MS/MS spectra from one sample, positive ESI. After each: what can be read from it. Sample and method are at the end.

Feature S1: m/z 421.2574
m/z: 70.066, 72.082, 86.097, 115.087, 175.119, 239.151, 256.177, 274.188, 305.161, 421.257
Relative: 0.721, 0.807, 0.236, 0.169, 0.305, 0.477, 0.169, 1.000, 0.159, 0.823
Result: Ion C20H33N6O4+, likely [M+H]+ of C20H32N6O4; structure open. RT = 87 s.
Chance of each structure for C20H32N6O4 [M+H]+: Val-Arg-Phe, CC(C)C(N)C(=O)NC(CCCN=C(N)N)C(=O)NC(Cc1ccccc1)C(=O)O: 0.48; not listed: 0.52
Assigned peaks: 70.066 = C4H8N+; 72.082 = C4H10N+; 86.097 = C5H12N+; 115.087 = C5H11N2O+; 175.119 = C6H15N4O2+; 239.151 = C11H19N4O2+; 256.177 = C11H22N5O2+; 274.188 = C11H24N5O3+; 305.161 = C15H21N4O3+; 421.257 = precursor

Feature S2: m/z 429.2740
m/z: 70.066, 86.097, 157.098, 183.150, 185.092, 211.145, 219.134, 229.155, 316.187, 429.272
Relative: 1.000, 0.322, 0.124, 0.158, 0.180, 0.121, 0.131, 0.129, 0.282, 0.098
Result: Ion C20H37N4O6+, likely [M+H]+ of C20H36N4O6; structure open. RT = 267 s.
Assigned peaks: 70.066 = C4H8N+; 86.097 = C5H12N+; 157.098 = C7H13N2O2+; 183.150 = C10H19N2O+; 185.092 = C8H13N2O3+; 211.145 = C11H19N2O2+; 219.134 = C9H19N2O4+; 229.155 = C11H21N2O3+; 316.187 = C14H26N3O5+; 429.272 = precursor

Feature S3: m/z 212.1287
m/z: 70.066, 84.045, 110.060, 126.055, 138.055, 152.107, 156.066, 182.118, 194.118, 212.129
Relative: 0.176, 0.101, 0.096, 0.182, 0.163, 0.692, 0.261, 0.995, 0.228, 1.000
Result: Composition C11H18NO3+; not identified further. RT = 288 s.
Assigned peaks: 70.066 = C4H8N+; 84.045 = C4H6NO+; 110.060 = C6H8NO+; 126.055 = C6H8NO2+; 138.055 = C7H8NO2+; 152.107 = C9H14NO+; 156.066 = C7H10NO3+; 182.118 = C10H16NO2+; 194.118 = C11H16NO2+; 212.129 = precursor

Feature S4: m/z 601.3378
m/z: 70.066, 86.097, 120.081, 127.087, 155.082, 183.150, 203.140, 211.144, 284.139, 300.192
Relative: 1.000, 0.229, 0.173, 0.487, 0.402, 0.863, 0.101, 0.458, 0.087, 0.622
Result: Composition C30H45N6O7+; not identified further. Likely class: Polypeptides. RT = 315 s.
Assigned peaks: 70.066 = C4H8N+; 86.097 = C5H12N+; 120.081 = C8H10N+; 127.087 = C6H11N2O+; 155.082 = C7H11N2O2+; 183.150 = C10H19N2O+; 203.140 = C9H19N2O3+; 211.144 = C11H19N2O2+; 284.139 = C16H18N3O2+; 300.192 = C14H26N3O4+

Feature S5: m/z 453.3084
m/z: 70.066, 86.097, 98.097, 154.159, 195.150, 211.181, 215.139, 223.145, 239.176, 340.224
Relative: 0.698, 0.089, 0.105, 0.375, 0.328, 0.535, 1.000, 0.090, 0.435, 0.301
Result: Ion C23H41N4O5+, likely [M+H]+ of C23H40N4O5; structure open. RT = 317 s.
Assigned peaks: 70.066 = C4H8N+; 86.097 = C5H12N+; 98.097 = C6H12N+; 154.159 = C10H20N+; 195.150 = C11H19N2O+; 211.181 = C12H23N2O+; 215.139 = C10H19N2O3+; 223.145 = C12H19N2O2+; 239.176 = C13H23N2O2+; 340.224 = C17H30N3O4+

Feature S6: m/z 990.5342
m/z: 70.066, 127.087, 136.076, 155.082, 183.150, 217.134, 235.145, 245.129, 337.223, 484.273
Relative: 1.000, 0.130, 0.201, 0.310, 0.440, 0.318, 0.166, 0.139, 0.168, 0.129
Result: Composition C50H72N9O12+; not identified further. RT = 360 s.
Assigned peaks: 70.066 = C4H8N+; 127.087 = C6H11N2O+; 136.076 = C8H10NO+; 155.082 = C7H11N2O2+; 183.150 = C10H19N2O+; 217.134 = C13H17N2O+; 235.145 = C13H19N2O2+; 245.129 = C14H17N2O2+; 337.223 = C16H33O7+

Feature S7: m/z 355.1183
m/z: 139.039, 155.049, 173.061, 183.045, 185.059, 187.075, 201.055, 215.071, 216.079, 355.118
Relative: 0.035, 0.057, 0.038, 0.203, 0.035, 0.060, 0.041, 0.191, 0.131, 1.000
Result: Ion C20H19O6+, likely [M+H]+ of C20H18O6; structure open. RT = 487 s.
Assigned peaks: 139.039 = C7H7O3+; 155.049 = C11H7O+; 173.061 = C11H9O2+; 183.045 = C12H7O2+; 185.059 = C12H9O2+; 187.075 = C12H11O2+; 201.055 = C12H9O3+; 215.071 = C13H11O3+; 216.079 = C13H12O3+•; 355.118 = precursor

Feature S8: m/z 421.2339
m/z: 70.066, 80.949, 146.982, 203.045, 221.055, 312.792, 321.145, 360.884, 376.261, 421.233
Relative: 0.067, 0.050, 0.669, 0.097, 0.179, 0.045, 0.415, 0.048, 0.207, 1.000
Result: Level 2: Tri(butoxyethyl)phosphate | C18H39O7P | [M+Na]+ | O=P(OCCOCCCC)(OCCOCCCC)OCCOCCCC. Compound class: Organic acids and derivatives / Organic phosphoric acids and derivatives. RT = 669 s.
Assigned peaks: 146.982 = C2H5NaO4P+; 203.045 = C6H13NaO4P+; 221.055 = C6H15NaO5P+; 321.145 = C12H27NaO6P+; 421.233 = precursor

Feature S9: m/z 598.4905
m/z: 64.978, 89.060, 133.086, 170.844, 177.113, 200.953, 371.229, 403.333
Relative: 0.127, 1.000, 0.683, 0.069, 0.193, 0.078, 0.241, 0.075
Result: Ion C31H68NO9+, likely [M+NH4]+ of C31H64O9; structure open. RT = 699 s.
Chance of each structure for C31H64O9 [M+NH4]+: CCCCCCCCCCCCCCCOCCOCCOCCOCCOCCOCCOCCOCCO: 0.26; CCCCCCCCCCCCCC(C)OCCOCCOCCOCCOCCOCCOCCOCCO (in silico): 0.05; CC(C)CCCC(C)CCCC(C)CCOCCOCCOCCOCCOCCOCCOCCOCCO: 0.04; not listed: 0.65
Assigned peaks: 371.229 = C16H35O9+

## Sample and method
Acquired on: Q Exactive
Preparation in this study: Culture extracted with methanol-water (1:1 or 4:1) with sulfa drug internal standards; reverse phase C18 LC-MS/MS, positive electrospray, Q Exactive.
This injection: extract: methanol-water 1:1; run type: medium control; method: C18 reverse phase, positive ESI, Q Exactive; treatment: chemical mixture added; time: 24 h
Project: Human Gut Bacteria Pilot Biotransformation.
